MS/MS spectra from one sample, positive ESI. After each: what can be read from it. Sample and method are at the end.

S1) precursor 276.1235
{68.0493, 3}  {84.0442, 24}(C4H6NO+)  {98.0598, 3}  {103.0540, 24}(C8H7+)  {131.0490, 100}(C9H7O+)  {151.0754, 11}(C9H11O2+)  {180.8884, 3}  {190.0264, 4}  {205.0498, 9}(C11H9O4+ (loss of C4H9N))  {208.8834, 3}
-> Ion C15H18NO4+, likely [M+H]+ of C15H17NO4; structure open. tR 390 s.

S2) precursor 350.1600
{84.0440, 3}  {130.0860, 2}  {162.0674, 6}  {178.0631, 4}  {189.0541, 3}  {190.0624, 28}(C11H10O3+•)  {191.0340, 6}(C10H7O4+)  {191.0696, 2}  {193.0861, 24}(C11H13O3+)  {206.0575, 11}(C11H10O4+•)  {221.0811, 100}(C12H13O4+)
-> Ion formula C18H24NO6+; adduct and structure open. tR 392 s.

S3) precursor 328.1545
{93.0696, 4}(C7H9+)  {121.0646, 55}(C8H9O+)  {160.0517, 2}  {163.0753, 11}(C10H11O2+)  {191.0703, 100}(C11H11O3+)
-> Ion formula C19H22NO4+; adduct and structure open. Class: Cinnamic acids and derivatives. tR 398 s.

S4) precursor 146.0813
{56.0493, 13}(C3H6N+ (loss of C3H6O3))  {59.9302, 8}  {60.9384, 4}  {62.9289, 14}  {63.9274, 9}  {72.0807, 4}(C4H10N+ (loss of C2H2O3))  {73.0286, 5}(C3H5O2+ (loss of C3H7NO))  {74.0598, 6}(C3H8NO+ (loss of C3H4O2))  {77.9406, 5}  {82.0650, 100}(C5H8N+ (loss of CH2O2 + H2O))  {86.0597, 4}(C4H8NO+ (loss of C2H4O2))  {100.0755, 96}(C5H10NO+ (loss of CH2O2))  {100.9562, 5}  {118.0862, 7}(C5H12NO2+ (loss of CO))
-> Ion C6H12NO3+, likely [M+H]+ of C6H11NO3; structure open. Class: Carboxylic acids and derivatives. tR 403 s.
Chance of each structure for C6H11NO3 [M+H]+: CN1CC(O)CC1C(=O)O: 0.37 | O=C(O)C1CCC(O)CN1: 0.07 | (4-hydroxy-1-methylpyrrolidin-2-yl) formate, CN1CC(O)CC1OC=O: 0.04 | other: 0.52

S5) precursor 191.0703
{55.9344, 31}  {67.0541, 7}(C5H7+)  {72.9371, 7}  {77.0386, 6}(C6H5+)  {79.0542, 58}(C6H7+)  {80.9449, 9}  {89.0384, 6}(C7H5+)  {90.0463, 9}  {91.0542, 66}(C7H7+)  {92.0619, 18}(C7H8+•)  {95.0491, 24}(C6H7O+ (loss of C5H4O2))  {98.9555, 16}  {102.0463, 12}(C8H6+•)  {103.0542, 60}(C8H7+ (loss of C3H4O3))  {105.0334, 31}(C7H5O+ (loss of C4H6O2))  {105.0698, 43}(C8H9+ (loss of C3H2O3))  {107.0855, 7}(C8H11+ (loss of C3O3))  {109.0650, 7}(C7H9O+ (loss of C4H2O2))  {109.1012, 9}  {116.9662, 30}  {118.0414, 24}(C8H6O+•)  {119.0492, 72}(C8H7O+ (loss of C3H4O2))  {120.0570, 47}(C8H8O+•)  {121.1015, 5}  {128.9506, 6}  {131.0493, 9}(C9H7O+ (loss of C2H4O2))  {132.0570, 79}(C9H8O+•)  {133.0285, 55}(C8H5O2+ (loss of C3H6O))  {133.0648, 19}(C9H9O+ (loss of C2H2O2))  {135.0802, 7}(C9H11O+ (loss of C2O2))  {139.9824, 10}  {147.0442, 21}(C9H7O2+ (loss of C2H4O))  {148.0520, 100}(C9H8O2+•)  {160.0522, 10}  {163.0755, 81}(C10H11O2+ (loss of CO))  {191.0704, 11}(precursor)
-> Ion formula C11H11O3+; adduct and structure open. Class: Cinnamic acids and derivatives. tR 405 s.

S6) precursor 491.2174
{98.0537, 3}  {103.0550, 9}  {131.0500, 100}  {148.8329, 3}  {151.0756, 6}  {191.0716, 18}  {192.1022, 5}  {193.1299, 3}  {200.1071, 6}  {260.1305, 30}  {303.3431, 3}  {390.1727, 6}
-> No annotation. tR 407 s.

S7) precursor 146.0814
{56.0494, 12}(C3H6N+ (loss of C3H6O3))  {59.9301, 7}  {62.9289, 13}  {62.9964, 3}  {63.9273, 6}  {70.0652, 4}  {72.0807, 8}(C4H10N+ (loss of C2H2O3))  {73.0281, 5}(C3H5O2+ (loss of C3H7NO))  {74.0598, 8}(C3H8NO+ (loss of C3H4O2))  {82.0650, 100}(C5H8N+ (loss of CH2O2 + H2O))  {99.8760, 4}  {100.0755, 95}(C5H10NO+ (loss of CH2O2))  {100.9566, 4}  {118.0863, 10}(C5H12NO2+ (loss of CO))  {146.0818, 4}(precursor)
-> Ion C6H12NO3+, likely [M+H]+ of C6H11NO3; structure open. Class: Carboxylic acids and derivatives. tR 407 s.
Chance of each structure for C6H11NO3 [M+H]+: CN1CC(O)CC1C(=O)O: 0.37 | O=C(O)C1CCC(O)CN1: 0.07 | (4-hydroxy-1-methylpyrrolidin-2-yl) formate, CN1CC(O)CC1OC=O: 0.04 | other: 0.52

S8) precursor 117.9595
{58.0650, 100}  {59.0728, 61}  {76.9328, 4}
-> No annotation. tR 413 s.

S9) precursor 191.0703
{55.9342, 32}  {72.9369, 7}  {73.9446, 7}  {77.0384, 10}(C6H5+)  {79.0540, 50}(C6H7+)  {80.9448, 8}  {89.0381, 8}(C7H5+)  {90.0461, 10}  {90.9473, 6}  {91.0540, 71}(C7H7+)  {92.0617, 15}(C7H8+•)  {95.0488, 22}(C6H7O+ (loss of C5H4O2))  {98.9554, 20}  {102.0464, 13}(C8H6+•)  {103.0540, 58}(C8H7+ (loss of C3H4O3))  {105.0332, 31}(C7H5O+ (loss of C4H6O2))  {105.0696, 40}(C8H9+ (loss of C3H2O3))  {105.9629, 5}  {113.9636, 4}  {116.9659, 34}  {117.0333, 6}(C8H5O+ (loss of C3H6O2))  {118.0412, 26}(C8H6O+•)  {119.0489, 71}(C8H7O+ (loss of C3H4O2))  {120.0568, 46}(C8H8O+•)  {128.9506, 6}  {131.0490, 5}(C9H7O+ (loss of C2H4O2))  {131.9741, 5}  {132.0569, 86}(C9H8O+•)  {133.0283, 55}(C8H5O2+ (loss of C3H6O))  {133.0646, 21}(C9H9O+ (loss of C2H2O2))  {139.9820, 13}  {147.0440, 23}(C9H7O2+ (loss of C2H4O))  {148.0518, 100}(C9H8O2+•)  {160.0520, 10}(C10H8O2+•)  {163.0754, 89}(C10H11O2+ (loss of CO))  {191.0699, 9}(precursor)
-> Ion formula C11H11O3+; adduct and structure open. Class: Cinnamic acids and derivatives. Possibly formed in the source. tR 419 s.

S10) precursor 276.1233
{70.0650, 2}  {84.0443, 40}(C4H6NO+)  {98.0600, 3}  {133.0648, 3}  {148.0520, 6}  {151.0754, 29}(C9H11O2+)  {160.0521, 3}  {163.0754, 24}(C10H11O2+)  {175.0392, 2}  {176.0470, 3}  {180.8885, 4}  {190.0260, 6}  {191.0703, 100}(C11H11O3+ (loss of C4H7NO))  {193.0858, 7}(C11H13O3+ (loss of C4H5NO))  {205.0498, 10}(C11H9O4+ (loss of C4H9N))  {208.8830, 3}  {226.8938, 4}
-> Ion formula C15H18NO4+; adduct and structure open. tR 420 s.

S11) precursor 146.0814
{55.9343, 3}  {56.0494, 11}(C3H6N+ (loss of C3H6O3))  {58.0649, 4}(C3H8N+ (loss of C3H4O3))  {59.9302, 7}  {62.9289, 14}  {63.9273, 7}  {67.0413, 4}  {69.0334, 3}  {70.0651, 6}(C4H8N+ (loss of C2H4O3))  {72.0806, 6}(C4H10N+ (loss of C2H2O3))  {73.0283, 5}(C3H5O2+ (loss of C3H7NO))  {74.0602, 5}(C3H8NO+ (loss of C3H4O2))  {77.9406, 4}  {82.0649, 100}(C5H8N+ (loss of CH2O2 + H2O))  {100.0755, 89}(C5H10NO+ (loss of CH2O2))  {117.0580, 3}  {118.0862, 6}(C5H12NO2+ (loss of CO))
-> Ion C6H12NO3+, likely [M+H]+ of C6H11NO3; structure open. Class: Carboxylic acids and derivatives. tR 421 s.
Chance of each structure for C6H11NO3 [M+H]+: CN1CC(O)CC1C(=O)O: 0.37 | O=C(O)C1CCC(O)CN1: 0.07 | (4-hydroxy-1-methylpyrrolidin-2-yl) formate, CN1CC(O)CC1OC=O: 0.04 | other: 0.52

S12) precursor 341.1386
{105.0695, 19}(C8H9+)  {112.1212, 5}  {133.0284, 34}(C8H5O2+)  {133.0648, 24}(C9H9O+)  {135.0439, 27}(C8H7O2+)  {137.0596, 29}(C8H9O2+)  {147.0438, 6}(C9H7O2+)  {151.0753, 6}(C9H11O2+)  {154.1227, 27}  {163.0755, 100}(C10H11O2+)  {165.0547, 55}(C9H9O3+)  {168.0149, 5}  {171.1498, 5}  {177.0547, 16}(C10H9O3+)
-> Ion formula C20H21O5+; adduct and structure open. tR 424 s.

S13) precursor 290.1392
{63.0356, 3}  {70.0649, 100}(C4H8N+)  {121.0646, 89}(C8H9O+)  {130.0862, 50}(C6H12NO2+)  {161.0597, 16}(C10H9O2+)  {190.0628, 6}  {193.0858, 5}(C11H13O3+ (loss of C5H7NO))  {221.0810, 11}(C12H13O4+ (loss of C4H7N))  {223.0822, 3}
-> Ion formula C16H20NO4+; adduct and structure open. tR 435 s.
Chance of each structure for C16H19NO4 [M+H]+: O=C(O)CC1CCCN1C(=O)C1COc2ccccc2C1: 0.32 | O=C(O)CC1CCCN1C(=O)Cc1ccc2c(c1)CCO2: 0.06 | O=C(O)CC1CCCN1C(=O)C1CCOc2ccccc21: 0.03 | other: 0.59

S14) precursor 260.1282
{68.0494, 10}(C4H6N+)  {96.0443, 20}(C5H6NO+)  {148.0520, 5}  {160.0520, 3}  {163.0755, 25}(C10H11O2+ (loss of C5H7NO))  {176.0471, 4}  {191.0704, 100}(C11H11O3+ (loss of C4H7N))
-> Ion C15H18NO3+, likely [M+H]+ of C15H17NO3; structure open. Class: Cinnamic acids and derivatives. tR 438 s.
Chance of each structure for C15H17NO3 [M+H]+: COc1ccc(C=CC(=O)N2CC=CC2)cc1OC (in silico): 0.12 | other: 0.88

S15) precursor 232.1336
{55.0177, 2}  {55.0541, 16}(C4H7+)  {70.0649, 5}(C4H8N+)  {72.0805, 3}  {98.0598, 18}(C5H8NO+)  {133.0647, 32}(C9H9O+ (loss of C5H9NO))  {161.0598, 100}(C10H9O2+ (loss of C4H9N))  {161.0954, 2}
-> Ion C14H18NO2+, likely [M+H]+ of C14H17NO2; structure open. Class: Cinnamic acids and derivatives. tR 447 s.
Chance of each structure for C14H17NO2 [M+H]+: Piperlotine A, COc1ccc(C=CC(=O)N2CCCC2)cc1: 0.30 | Pyrrolidine, 1-(m-methoxycinnamoyl)-, COc1cccc(C=CC(=O)N2CCCC2)c1: 0.29 | other: 0.41

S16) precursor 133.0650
{53.0387, 2}  {55.0181, 25}(C3H3O+ (loss of C6H6))  {65.0388, 2}  {77.0389, 6}(C6H5+ (loss of C3H4O))  {79.0546, 58}(C6H7+ (loss of C3H2O))  {89.0025, 4}  {91.0547, 48}(C7H7+ (loss of C2H2O))  {95.0496, 26}(C6H7O+ (loss of C3H2))  {103.0548, 31}(C8H7+ (loss of CH2O))  {105.0704, 100}(C8H9+ (loss of CO))  {115.0549, 12}(C9H7+ (loss of H2O))  {117.9603, 7}  {133.0656, 39}(precursor)
-> Ion formula C9H9O+; adduct and structure open. Possibly formed in the source. tR 449 s.

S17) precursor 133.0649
{53.0385, 2}  {55.0177, 29}(C3H3O+ (loss of C6H6))  {65.0384, 3}  {77.0384, 7}(C6H5+ (loss of C3H4O))  {79.0540, 62}(C6H7+ (loss of C3H2O))  {89.0016, 3}  {91.0540, 46}(C7H7+ (loss of C2H2O))  {95.0489, 31}(C6H7O+ (loss of C3H2))  {103.0539, 33}(C8H7+ (loss of CH2O))  {105.0696, 100}(C8H9+ (loss of CO))  {115.0541, 14}(C9H7+ (loss of H2O))  {117.9594, 6}  {133.0647, 39}(precursor)
-> Ion formula C9H9O+; adduct and structure open. Possibly formed in the source. tR 452 s.

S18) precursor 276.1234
{70.0648, 4}(C4H8N+)  {98.0597, 9}(C5H8NO+)  {105.0331, 2}  {105.0696, 2}  {119.0491, 3}  {147.0435, 2}  {148.0518, 6}  {160.0516, 3}  {163.0753, 28}(C10H11O2+)  {175.0387, 3}  {176.0468, 3}  {180.8881, 7}  {190.0260, 13}(C10H6O4+•)  {191.0702, 100}(C11H11O3+ (loss of C4H7NO))  {205.0497, 24}(C11H9O4+ (loss of C4H9N))  {208.8832, 6}
-> Ion formula C15H18NO4+; adduct and structure open. tR 452 s.

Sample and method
Organism: Piper
Instrument: Orbitrap ID-X
Preparation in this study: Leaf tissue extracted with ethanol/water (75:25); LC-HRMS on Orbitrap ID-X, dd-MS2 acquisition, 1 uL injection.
Sample metadata: method: LC-HRMS Orbitrap ID-X, dd-MS2, 1 uL injection; material: leaf; extract: ethanol/water 75:25
Title: Piper Plants LC-HRMS Screening
